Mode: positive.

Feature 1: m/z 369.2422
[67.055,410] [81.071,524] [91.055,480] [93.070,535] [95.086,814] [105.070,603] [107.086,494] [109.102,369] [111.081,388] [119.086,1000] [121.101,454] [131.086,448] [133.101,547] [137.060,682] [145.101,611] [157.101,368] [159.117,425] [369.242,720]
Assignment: Composition C24H33O3+; not identified further. Estimated probability 1.00. Energy setting: 27.5.
Peaks:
67.055 C5H7+
81.071 C6H9+
91.055 C7H7+
93.070 C7H9+
95.086 C7H11+
105.070 C8H9+
107.086 C8H11+
109.102 C8H13+
111.081 C7H11O+
119.086 C9H11+
121.101 C9H13+
131.086 C10H11+
133.101 C10H13+
137.060 C8H9O2+
145.101 C11H13+
157.101 C12H13+
159.117 C12H15+
369.242 precursor

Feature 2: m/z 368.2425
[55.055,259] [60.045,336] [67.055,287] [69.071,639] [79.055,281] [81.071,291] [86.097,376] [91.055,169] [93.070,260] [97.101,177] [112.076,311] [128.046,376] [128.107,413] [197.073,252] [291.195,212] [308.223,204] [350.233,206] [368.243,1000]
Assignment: Composition C20H34NO5+; not identified further. Estimated probability 0.98. Energy setting: 27.5.
Peaks:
55.055 C4H7+
60.045 C2H6NO+
67.055 C5H7+
69.071 C5H9+
79.055 C6H7+
81.071 C6H9+
86.097 C5H12N+
91.055 C7H7+
93.070 C7H9+
97.101 C7H13+
112.076 C6H10NO+
128.107 C7H14NO+
308.223 C18H30NO3+ (loss of C2H4O2)
350.233 C20H32NO4+ (loss of H2O)
368.243 precursor

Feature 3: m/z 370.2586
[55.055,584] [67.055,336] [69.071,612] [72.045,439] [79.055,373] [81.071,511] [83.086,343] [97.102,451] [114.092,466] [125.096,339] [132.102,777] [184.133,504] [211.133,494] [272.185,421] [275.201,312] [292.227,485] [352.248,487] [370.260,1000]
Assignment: Composition C20H36NO5+; not identified further. Estimated probability 0.97. Energy setting: 27.5.
Peaks:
55.055 C4H7+
67.055 C5H7+
69.071 C5H9+
72.045 C3H6NO+
79.055 C6H7+
81.071 C6H9+
83.086 C6H11+
97.102 C7H13+
114.092 C6H12NO+
125.096 C8H13O+
132.102 C6H14NO2+
184.133 C10H18NO2+
211.133 C12H19O3+
275.201 C18H27O2+ (loss of C2H9NO3)
292.227 C18H30NO2+ (loss of C2H6O3)
370.260 precursor

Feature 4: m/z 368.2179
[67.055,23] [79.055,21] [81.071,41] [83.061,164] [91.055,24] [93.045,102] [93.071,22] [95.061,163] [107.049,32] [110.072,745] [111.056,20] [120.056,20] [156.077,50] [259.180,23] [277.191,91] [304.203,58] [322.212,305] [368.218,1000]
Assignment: Ion C18H30N3O5+, likely [M+H]+ of C18H29N3O5; structure open. Class: Carboxylic acids and derivatives. Estimated probability 0.96. Energy setting: 27.5.
Peaks:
81.071 C6H9+
83.061 C4H7N2+
93.045 C5H5N2+
95.061 C5H7N2+
107.049 C7H7O+
110.072 C5H8N3+
156.077 C6H10N3O2+
277.191 C16H25N2O2+ (loss of C2H5NO3)
304.203 C17H26N3O2+ (loss of CH2O2 + H2O)
322.212 C17H28N3O3+ (loss of CH2O2)
368.218 precursor

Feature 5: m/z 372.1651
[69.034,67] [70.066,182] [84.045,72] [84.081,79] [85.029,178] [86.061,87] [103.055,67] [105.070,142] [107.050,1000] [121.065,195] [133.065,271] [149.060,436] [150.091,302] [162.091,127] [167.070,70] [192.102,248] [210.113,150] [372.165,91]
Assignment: Composition C17H26NO8+; not identified further. Estimated probability 0.99. Energy setting: 27.5.
Peaks:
69.034 C4H5O+
70.066 C4H8N+
84.045 C4H6NO+
84.081 C5H10N+
85.029 C4H5O2+
86.061 C4H8NO+
103.055 C8H7+
105.070 C8H9+
107.050 C7H7O+
121.065 C8H9O+
133.065 C9H9O+
149.060 C9H9O2+
150.091 C9H12NO+
162.091 C10H12NO+
167.070 C9H11O3+
192.102 C11H14NO2+
210.113 C11H16NO3+
372.165 precursor

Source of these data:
Study organism: Cucurbita moschata
Acquired on: Q Exactive
Dataset: Reference metabolome of Cucurbita moschata, several tissues, redundant spectra removed
